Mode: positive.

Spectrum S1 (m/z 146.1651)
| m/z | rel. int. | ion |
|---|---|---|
| 58.066 | 6 | C3H8N+ (C4H12N2 lost) |
| 72.082 | 100 | C4H10N+ from *CCCCN |
| 75.092 | 5 | C3H11N2+ (C4H9N lost) |
| 84.081 | 7 |  |
| 112.113 | 27 |  |
| 129.139 | 7 | C7H17N2+ (NH3 lost) |
| 146.166 | 4 | precursor |
Assignment: Level 2: spermidine | C7H19N3 | [M+H]+ | NCCCNCCCCN Stereochemistry is not determined. tR 0.6 min. Collision energy 30.

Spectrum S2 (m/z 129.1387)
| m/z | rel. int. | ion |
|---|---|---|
| 55.935 | 12 |  |
| 58.066 | 8 | C3H8N+ (C4H9N lost) |
| 70.943 | 6 |  |
| 72.082 | 39 | C4H10N+ (C3H7N lost) |
| 84.081 | 27 | C5H10N+ (C2H7N lost) |
| 88.969 | 5 |  |
| 112.112 | 100 | C7H14N+ (NH3 lost) |
| 129.139 | 30 | precursor |
Assignment: Ion formula C7H17N2+; adduct and structure open. Possibly formed in the source. Confidence 1.00. tR 0.6 min. Collision energy 30.

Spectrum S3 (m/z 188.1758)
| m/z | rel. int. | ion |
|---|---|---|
| 72.045 | 10 | C3H6NO+ |
| 72.082 | 100 | C4H10N+ from *CCCCN |
| 100.076 | 86 | C5H10NO+ from *CCCNC(C)=O |
| 117.102 | 5 | C5H13N2O+ from *NCCCNC(C)=O |
| 171.149 | 18 |  |
| 173.084 | 7 |  |
| 188.175 | 8 | precursor |
Assignment: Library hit: N1-Acetylspermidine; C9H21N3O; [M+H]+; CC(=O)NCCCNCCCCN. tR 0.7 min. Collision energy 30.

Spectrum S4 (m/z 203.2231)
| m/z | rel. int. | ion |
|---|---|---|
| 58.066 | 8 | C3H8N+ |
| 72.082 | 4 | C4H10N+ |
| 84.081 | 21 | C5H10N+ |
| 112.113 | 100 |  |
| 129.139 | 42 | C7H17N2+ from *CCCCNCCCN |
Assignment: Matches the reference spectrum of Spermine. Formula C10H26N4, ion [M+H]+, structure NCCCNCCCCNCCCN. No standard was run, so an isomer is possible. tR 0.7 min. Collision energy 30.

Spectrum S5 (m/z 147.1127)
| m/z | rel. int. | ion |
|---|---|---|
| 58.066 | 6 | C3H8N+ (C3H7NO2 lost) |
| 72.082 | 100 | C4H10N+ (C2H5NO2 lost) |
| 73.085 | 15 |  |
| 84.081 | 57 | C5H10N+ (CH5NO2 lost) |
| 112.113 | 25 |  |
| 113.116 | 7 |  |
| 129.139 | 6 |  |
| 130.087 | 9 | C6H12NO2+ (NH3 lost) |
Assignment: Ion formula C6H15N2O2+; adduct and structure open. Confidence 1.00. tR 0.7 min. Collision energy 30.

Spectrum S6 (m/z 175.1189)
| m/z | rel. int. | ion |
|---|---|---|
| 60.056 | 31 |  |
| 70.066 | 100 | C4H8N+ |
| 116.071 | 28 | C5H10NO2+ from *CCCC(N)C(=O)O |
| 120.081 | 8 |  |
| 130.098 | 12 | C5H12N3O+ (CH3NO lost) |
| 175.119 | 20 | precursor |
Assignment: Putatively Arginine (C6H14N4O2, [M+H]+): N=C(N)NCCCC(N)C(=O)O. tR 0.7 min. Collision energy 30.

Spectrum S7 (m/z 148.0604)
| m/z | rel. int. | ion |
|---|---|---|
| 65.039 | 6 |  |
| 84.045 | 100 | C4H6NO+ (CH2O2 + H2O lost) |
| 102.056 | 18 | C4H8NO2+ (CH2O2 lost) |
| 121.029 | 18 |  |
| 130.050 | 11 | C5H8NO3+ (H2O lost) |
Assignment: C5H9NO4, seen as [M+H]+. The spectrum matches glutamic acid, NC(CCC(=O)O)C(=O)O (MSI level 2). Regioisomers cannot be ruled out by MS2. tR 0.8 min. Collision energy 30.

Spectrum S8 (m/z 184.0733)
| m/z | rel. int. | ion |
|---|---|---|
| 60.082 | 10 | C3H10N+ protonated trimethylamine |
| 71.074 | 6 |  |
| 86.097 | 100 | C5H12N+ (H3PO4 lost) |
| 98.984 | 8 | H4O4P+ (C5H11N lost) |
| 125.000 | 67 | C2H6O4P+ (C3H9N lost) |
| 164.956 | 5 |  |
| 184.074 | 61 | precursor |
Assignment: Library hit: Phosphocholine; C5H15NO4P; [M]+; C[N+](C)(C)CCOP(=O)(O)O. (Organonitrogen compounds). tR 0.8 min. Collision energy 30.

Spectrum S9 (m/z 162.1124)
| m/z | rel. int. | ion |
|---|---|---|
| 60.082 | 39 | C3H10N+ |
| 79.055 | 2 | C6H7+ (CH9NO3 lost) |
| 85.029 | 27 | C4H5O2+ (C3H11NO lost) |
| 102.092 | 16 | C5H12NO+ (C2H4O2 lost) |
| 103.040 | 57 | C4H7O3+ (C3H9N lost) |
| 133.029 | 18 |  |
| 135.044 | 12 |  |
| 162.113 | 100 | precursor |
Assignment: Ion formula C7H16NO3+; adduct and structure open. Confidence 1.00. tR 0.8 min. Collision energy 30.

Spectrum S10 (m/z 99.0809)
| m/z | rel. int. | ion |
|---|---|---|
| 55.055 | 12 | C4H7+ (C2H4O lost) |
| 79.055 | 33 |  |
| 80.974 | 41 |  |
| 81.071 | 100 | C6H9+ (H2O lost) |
| 99.081 | 14 | precursor |
Assignment: Ion formula C6H11O+; adduct and structure open. Confidence 1.00. tR 0.8 min. Collision energy 30.

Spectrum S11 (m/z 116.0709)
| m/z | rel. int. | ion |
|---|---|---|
| 70.066 | 100 | C4H8N+ (CH2O2 lost) |
| 98.985 | 7 |  |
| 116.071 | 16 | precursor |
Assignment: Ion formula C5H10NO2+; adduct and structure open. Class: Carboxylic acids and derivatives. Possibly formed in the source. Confidence 1.00. tR 0.9 min. Collision energy 30.

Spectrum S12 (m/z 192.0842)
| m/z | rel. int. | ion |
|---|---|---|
| 119.050 | 8 |  |
| 149.030 | 8 | C8H7NS+• |
| 150.037 | 6 | C8H8NS+ (C3H6 lost) |
| 163.045 | 8 | C9H9NS+• |
| 192.084 | 100 | precursor |
Assignment: Ion formula C11H14NS+; adduct and structure open. Confidence 0.99. tR 0.9 min. Collision energy 30.

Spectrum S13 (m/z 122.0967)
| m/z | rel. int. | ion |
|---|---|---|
| 53.040 | 1 | C4H5+ (C4H7N lost) |
| 79.019 | 1 |  |
| 79.055 | 7 | C6H7+ (C2H5N lost) |
| 80.050 | 3 | C5H6N+ (C3H6 lost) |
| 81.071 | 1 | C6H9+ (C2H3N lost) |
| 94.066 | 2 | C6H8N+ (C2H4 lost) |
| 95.050 | 1 |  |
| 107.074 | 1 |  |
| 122.097 | 100 | precursor |
Assignment: Ion formula C8H12N+; adduct and structure open. Confidence 1.00. tR 0.9 min. Collision energy 30.

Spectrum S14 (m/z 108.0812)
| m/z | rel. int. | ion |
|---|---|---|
| 67.055 | 16 | C5H7+ (C2H3N lost) |
| 81.071 | 4 | C6H9+ (HCN lost) |
| 91.055 | 3 | C7H7+ (NH3 lost) |
| 93.058 | 3 | C6H7N+• |
| 108.081 | 100 | precursor |
Assignment: Ion formula C7H10N+; adduct and structure open. Confidence 0.99. tR 0.9 min. Collision energy 30.

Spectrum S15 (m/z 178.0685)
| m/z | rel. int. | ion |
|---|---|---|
| 56.966 | 4 |  |
| 68.050 | 3 | C4H6N+ |
| 96.045 | 21 |  |
| 136.022 | 36 | C7H6NS+ (C3H6 lost) |
| 150.194 | 4 |  |
| 163.045 | 16 | C9H9NS+• |
| 164.909 | 4 |  |
| 164.961 | 5 |  |
| 178.069 | 100 | precursor |
Assignment: Ion formula C10H12NS+; adduct and structure open. Confidence 0.99. tR 0.9 min. Collision energy 30.

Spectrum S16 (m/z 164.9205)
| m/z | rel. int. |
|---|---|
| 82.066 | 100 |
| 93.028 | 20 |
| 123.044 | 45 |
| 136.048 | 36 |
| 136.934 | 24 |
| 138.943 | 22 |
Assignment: Unassigned. tR 0.9 min. Collision energy 30.

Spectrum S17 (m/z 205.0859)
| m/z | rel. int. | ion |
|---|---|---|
| 57.071 | 11 | C4H9+ |
| 121.029 | 10 | C7H5O2+ (C5H8O lost) |
| 149.023 | 100 | C8H5O3+ (C4H8 lost) |
| 164.960 | 5 |  |
Assignment: Ion formula C12H13O3+; adduct and structure open. Class: Benzene and substituted derivatives. Confidence 1.00. tR 0.9 min. Collision energy 30.

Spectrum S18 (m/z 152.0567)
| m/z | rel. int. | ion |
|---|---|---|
| 56.050 | 1 | C3H6N+ (C2N4O lost) |
| 70.943 | 2 |  |
| 92.901 | 4 |  |
| 110.035 | 12 | C4H4N3O+ (CH2N2 lost) |
| 111.969 | 2 |  |
| 128.046 | 1 |  |
| 133.927 | 2 |  |
| 135.030 | 30 | C5H3N4O+ (NH3 lost) |
| 152.057 | 100 | precursor |
Assignment: Ion formula C5H6N5O+; adduct and structure open. Class: Imidazopyrimidines. Confidence 1.00. tR 1.3 min. Collision energy 30.

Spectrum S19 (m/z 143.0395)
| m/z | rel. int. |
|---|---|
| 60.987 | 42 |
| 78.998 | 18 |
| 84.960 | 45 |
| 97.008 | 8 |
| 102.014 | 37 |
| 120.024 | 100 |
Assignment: Unknown. tR 1.6 min. Collision energy 30.

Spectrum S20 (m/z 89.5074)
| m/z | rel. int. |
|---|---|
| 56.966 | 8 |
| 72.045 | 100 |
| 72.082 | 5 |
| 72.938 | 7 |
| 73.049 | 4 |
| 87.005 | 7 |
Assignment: Unknown. tR 1.7 min. Collision energy 30.

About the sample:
Sample origin: Homo sapiens
MS platform: Thermo Q Exactive Orbitrap
Strain: T24 bladder cancer cell line
Material: cultured cells
Method: positive mode, reversed phase
Time: 24 h
This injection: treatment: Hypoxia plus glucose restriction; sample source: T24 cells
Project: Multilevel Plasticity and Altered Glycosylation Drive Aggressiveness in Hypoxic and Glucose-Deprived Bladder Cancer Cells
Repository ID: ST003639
